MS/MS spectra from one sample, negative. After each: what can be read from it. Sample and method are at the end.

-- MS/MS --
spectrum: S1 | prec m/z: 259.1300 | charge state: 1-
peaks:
[51.0551,1%]
[70.0896,4%]
[72.9926,3%]
[74.0244,1%]
[99.9257,2%]
[101.9335,3%]
[128.0352,100%] = C5H6NO3- loss of C6H13NO2
[130.0872,81%] = C6H12NO2- loss of C5H7NO3
[135.0813,1%]
[179.1187,1%]
[197.1302,8%] = C10H17N2O2- loss of CH2O3
[215.0195,1%]
[221.8421,7%]
[223.1087,9%] = C11H15N2O3- loss of 2 H2O
[223.8406,2%]
[241.1191,5%] = C11H17N2O4- loss of H2O
[259.1302,11%] = C11H19N2O5- (precursor)
Annotation: Composition C11H19N2O5-; not identified further.

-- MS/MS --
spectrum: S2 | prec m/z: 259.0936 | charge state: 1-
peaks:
[70.0024,3%]
[71.0134,7%] = C3H3O2- loss of C7H12N2O4
[78.9587,2%]
[80.9649,1%]
[82.0293,2%]
[84.0450,5%] = C4H6NO- loss of C6H9NO5
[87.0560,6%] = C3H7N2O- loss of C7H8O5
[96.9596,7%]
[100.0405,4%] = C4H6NO2- loss of C6H9NO4
[115.0510,4%]
[115.0876,2%]
[125.0718,2%]
[128.0356,26%] = C5H6NO3- loss of C5H9NO3
[129.0671,1%]
[130.0508,100%] = C5H8NO3- loss of C5H7NO3
[141.0671,1%]
[197.0929,1%]
[215.1041,5%] = C9H15N2O4- loss of CO2
[241.0838,4%]
[259.0944,8%] = C10H15N2O6- (precursor)
Annotation: Composition C10H15N2O6-; not identified further.

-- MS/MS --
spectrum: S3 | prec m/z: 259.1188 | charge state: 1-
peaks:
[58.0056,3%]
[59.0131,1%]
[81.0343,1%]
[83.0499,7%] = C5H7O- loss of C7H12O5
[85.0658,19%] = C5H9O- loss of C7H10O5
[87.0813,1%]
[89.0396,1%]
[96.9599,3%]
[97.0656,3%]
[107.0500,1%]
[113.0608,10%] = C6H9O2- loss of C6H10O4
[115.0763,29%] = C6H11O2- loss of C6H8O4
[129.0556,2%]
[134.0373,7%]
[135.0454,24%] = C8H7O2- loss of C4H12O4
[141.0550,5%] = C7H9O3- loss of C5H10O3
[159.0659,5%] = C7H11O4- loss of C5H8O2
[179.0350,35%] = C9H7O4- loss of C3H12O2
[197.1176,9%] = C11H17O3- loss of CH2O3
[213.1124,1%]
[215.1287,100%] = C11H19O4- loss of CO2
[221.8412,4%]
[259.1185,48%] = C12H19O6- (precursor)
Annotation: C12H19O6-; most likely C12H20O6 as [M-H]-. No structure assigned.
